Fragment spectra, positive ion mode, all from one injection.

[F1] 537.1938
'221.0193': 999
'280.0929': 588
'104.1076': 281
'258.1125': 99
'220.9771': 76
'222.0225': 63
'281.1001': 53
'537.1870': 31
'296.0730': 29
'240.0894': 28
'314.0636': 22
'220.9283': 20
Ion formula C16H40N2NaO12P2+; adduct and structure open. Likely class: Glycerophospholipids. Retention time: 0.3 min.
Peak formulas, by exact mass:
- 104.1076 C5H14NO+
- 258.1125 C15H16NO3+

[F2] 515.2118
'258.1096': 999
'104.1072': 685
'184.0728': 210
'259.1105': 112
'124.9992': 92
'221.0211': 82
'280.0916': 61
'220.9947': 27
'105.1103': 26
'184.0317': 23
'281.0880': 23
Ion formula C16H41N2O12P2+; adduct and structure open. Retention time: 0.3 min.
Peak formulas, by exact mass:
- 104.1072 C5H14NO+
- 124.9992 C2H6O4P+
- 184.0728 C5H15NO4P+
- 221.0211 C7H10O6P+
- 258.1096 C8H21NO6P+

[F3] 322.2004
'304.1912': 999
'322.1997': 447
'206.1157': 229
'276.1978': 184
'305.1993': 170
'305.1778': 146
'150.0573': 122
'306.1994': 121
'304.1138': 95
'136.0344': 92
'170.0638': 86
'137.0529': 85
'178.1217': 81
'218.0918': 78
Ion formula C18H28NO4+; adduct and structure open. Retention time: 3.4 min.
Peak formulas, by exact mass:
- 178.1217 C11H16NO+
- 304.1912 C18H26NO3+ (H2O lost)
- 305.1993 C18H27NO3+•
- 322.1997 precursor

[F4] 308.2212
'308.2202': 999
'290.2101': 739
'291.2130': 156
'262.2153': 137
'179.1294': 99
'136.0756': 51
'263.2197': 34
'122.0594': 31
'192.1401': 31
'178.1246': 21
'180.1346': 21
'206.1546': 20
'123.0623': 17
Likely formula C18H29NO3 ([M+H]+, ion C18H30NO3+). Retention time: 3.9 min.
Peak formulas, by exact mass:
- 122.0594 C7H8NO+
- 136.0756 C8H10NO+
- 179.1294 C11H17NO+•
- 262.2153 C17H28NO+ (CH2O2 lost)
- 290.2101 C18H28NO2+ (H2O lost)
- 308.2202 precursor

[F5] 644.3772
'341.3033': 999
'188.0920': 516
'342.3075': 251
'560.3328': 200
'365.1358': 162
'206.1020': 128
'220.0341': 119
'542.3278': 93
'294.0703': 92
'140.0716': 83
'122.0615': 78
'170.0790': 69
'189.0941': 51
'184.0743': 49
Likely formula C29H58NO12P ([M+H]+, ion C29H59NO12P+). Likely class: Glycerophospholipids. Retention time: 6.2 min.
Chance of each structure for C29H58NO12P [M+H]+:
- 0.32 CCCCCCCCCCCCCCCCCC(=O)OCC(O)COP(=O)(O)OCCNCC1(O)OCC(O)C(O)C1O
- 0.17 CCCCCCCCCCCCCCCCCC(=O)OC(CO)COP(=O)(O)OCCNCC1(O)OCC(O)C(O)C1O
- 0.51 none of these
Peak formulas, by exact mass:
- 188.0920 C8H14NO4+
- 206.1020 C8H16NO5+
- 341.3033 C21H41O3+
- 560.3328 C28H51NO8P+ (CH8O4 lost)

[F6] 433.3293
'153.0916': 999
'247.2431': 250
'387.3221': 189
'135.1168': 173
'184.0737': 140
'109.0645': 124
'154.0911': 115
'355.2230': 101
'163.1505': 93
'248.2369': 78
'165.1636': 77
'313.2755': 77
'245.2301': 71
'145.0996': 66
Ion formula C27H45O4+; adduct and structure open. Retention time: 6.6 min.
Chance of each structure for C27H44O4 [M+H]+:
- 0.27 Calcitetrol, C=C1C(=CC=C2CCCC3(C)C2CCC3C(C)CCC(O)C(C)(C)O)CC(O)CC1O
- 0.13 1alpha,23S,25-trihydroxycholecalciferol, C=C1C(=CC=C2CCCC3(C)C2CCC3C(C)CC(O)CC(C)(C)O)CC(O)CC1O
- 0.04 CC(CCCC(C)(C)O)C1CCC2C(=CC3OOCC4=C3CC(O)CC4)CCCC21C
- 0.56 none of these
Peak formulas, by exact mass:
- 109.0645 C7H9O+
- 135.1168 C10H15+
- 153.0916 C9H13O2+
- 165.1636 C12H21+
- 184.0737 C9H12O4+•
- 247.2431 C18H31+
- 313.2755 C19H37O3+

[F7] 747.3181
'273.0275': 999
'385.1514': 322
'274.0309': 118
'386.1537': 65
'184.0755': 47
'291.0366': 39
Ion formula C40H54NaO8P2+; adduct and structure open. Retention time: 7.0 min.
Chance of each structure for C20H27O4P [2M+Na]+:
- 0.30 2-Ethylhexyl diphenyl phosphate, CCCCC(CC)COP(=O)(Oc1ccccc1)Oc1ccccc1
- 0.04 octyl diphenyl phosphate, CCCCCCCCOP(=O)(Oc1ccccc1)Oc1ccccc1
- 0.66 none of these

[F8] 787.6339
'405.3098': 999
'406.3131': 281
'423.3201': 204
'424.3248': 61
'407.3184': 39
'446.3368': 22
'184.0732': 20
Ion formula C54H84NaO2+; adduct and structure open. Retention time: 9.1 min.
Peak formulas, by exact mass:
- 405.3098 C27H42NaO+
- 423.3201 C27H44NaO2+

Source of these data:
Source given for the study: animalia
Instrument: maXis
Preparation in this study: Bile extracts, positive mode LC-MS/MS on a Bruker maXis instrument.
Method: positive mode LC-MS/MS, maXis
Material: bile
Data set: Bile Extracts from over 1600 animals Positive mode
Keywords: Bile Acids, Animals, Bile Salts
